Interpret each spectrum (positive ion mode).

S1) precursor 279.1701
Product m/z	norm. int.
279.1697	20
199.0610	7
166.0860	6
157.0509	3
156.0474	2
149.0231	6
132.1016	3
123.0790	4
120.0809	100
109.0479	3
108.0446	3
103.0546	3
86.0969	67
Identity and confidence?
Level 3: C15H22N2O3 | [M+H]+ | H-Leu-Phe-OH or isomer | CC(C)CC(N)C(=O)NC(Cc1ccccc1)C(=O)O Alternative with the same formula: Phenylalanylisoleucine (CCC(C)C(NC(=O)C(N)Cc1ccccc1)C(=O)O). (Carboxylic acids and derivatives). Observed at 5.2 min.
Annotated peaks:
m/z 86.0969 C5H12N+
m/z 103.0546 C8H7+
m/z 120.0809 C8H10N+
m/z 166.0860 C9H12NO2+
m/z 279.1697 precursor

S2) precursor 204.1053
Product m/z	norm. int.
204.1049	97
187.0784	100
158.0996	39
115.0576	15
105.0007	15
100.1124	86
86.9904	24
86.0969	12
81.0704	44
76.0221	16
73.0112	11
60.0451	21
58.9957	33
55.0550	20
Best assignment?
C9H18NO2S+; most likely C9H17NO2S as [M+H]+. No structure assigned. Class: Carboxylic acids and derivatives. (p = 0.99). Observed at 5.4 min.
Annotated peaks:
m/z 55.0550 C4H7+
m/z 58.9957 C2H3S+
m/z 60.0451 C2H6NO+
m/z 73.0112 C3H5S+
m/z 76.0221 C2H6NS+
m/z 81.0704 C6H9+
m/z 86.0969 C5H12N+
m/z 86.9904 C3H3OS+
m/z 100.1124 C6H14N+
m/z 105.0007 C3H5O2S+ (C6H13N lost)
m/z 115.0576 C6H11S+ (C3H7NO2 lost)
m/z 158.0996 C8H16NS+ (CH2O2 lost)
m/z 187.0784 C9H15O2S+ (NH3 lost)
m/z 204.1049 precursor
Chance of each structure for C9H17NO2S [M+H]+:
2-pentyl-1,3-thiazolidine-4-carboxylic acid, CCCCCC1NC(C(=O)O)CS1: 0.27
2-pentan-2-yl-1,3-thiazolidine-4-carboxylic acid, CCCC(C)C1NC(C(=O)O)CS1: 0.12
CC(C)CCC1NC(C(=O)O)CS1 (in silico): 0.04
CCC(C)CC1NC(C(=O)O)CS1 (in silico): 0.03
other: 0.54

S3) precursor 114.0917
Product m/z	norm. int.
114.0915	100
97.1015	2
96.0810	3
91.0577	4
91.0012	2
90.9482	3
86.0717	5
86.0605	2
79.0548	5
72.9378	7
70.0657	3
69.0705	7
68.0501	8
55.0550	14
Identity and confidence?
The ion is C6H12NO+. Possibly formed in the source. (p = 1.00). Observed at 5.2 min.
Annotated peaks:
m/z 55.0550 C4H7+ (C2H5NO lost)
m/z 68.0501 C4H6N+ (C2H6O lost)
m/z 69.0705 C5H9+ (CH3NO lost)
m/z 70.0657 C4H8N+ (C2H4O lost)
m/z 79.0548 C6H7+ (H2O + NH3 lost)
m/z 86.0605 C4H8NO+ (C2H4 lost)
m/z 96.0810 C6H10N+ (H2O lost)
m/z 114.0915 precursor

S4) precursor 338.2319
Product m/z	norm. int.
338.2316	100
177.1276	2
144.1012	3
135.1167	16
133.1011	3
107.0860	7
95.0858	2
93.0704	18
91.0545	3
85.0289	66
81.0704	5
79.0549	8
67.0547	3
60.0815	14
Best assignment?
The ion is C19H32NO4+. (p = 1.00). Observed at 6.1 min.
Annotated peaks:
m/z 60.0815 C3H10N+
m/z 67.0547 C5H7+
m/z 79.0549 C6H7+
m/z 81.0704 C6H9+
m/z 85.0289 C4H5O2+
m/z 91.0545 C7H7+
m/z 93.0704 C7H9+
m/z 107.0860 C8H11+
m/z 135.1167 C10H15+
m/z 338.2316 precursor

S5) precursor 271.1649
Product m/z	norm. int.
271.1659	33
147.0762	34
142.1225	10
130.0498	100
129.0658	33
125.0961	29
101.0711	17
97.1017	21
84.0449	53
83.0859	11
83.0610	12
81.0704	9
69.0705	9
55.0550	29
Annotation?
Lipid FA 8:1 amide of glutamine (C13H22N2O4, [M+H]+), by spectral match. Class: N-acyl amide. Observed at 5.6 min.
Annotated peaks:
m/z 55.0550 C4H7+
m/z 69.0705 C5H9+
m/z 81.0704 C6H9+
m/z 83.0610 C4H7N2+
m/z 83.0859 C6H11+
m/z 84.0449 C4H6NO+
m/z 97.1017 C7H13+
m/z 101.0711 C4H9N2O+
m/z 125.0961 C8H13O+
m/z 129.0658 C5H9N2O2+
m/z 130.0498 C5H8NO3+
m/z 142.1225 C8H16NO+
m/z 147.0762 C5H11N2O3+
m/z 271.1659 precursor

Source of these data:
Species: Homo sapiens
Study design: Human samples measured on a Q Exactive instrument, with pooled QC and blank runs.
This injection: method: Q Exactive
Data set: data grenoble-08-06-2020-blabla
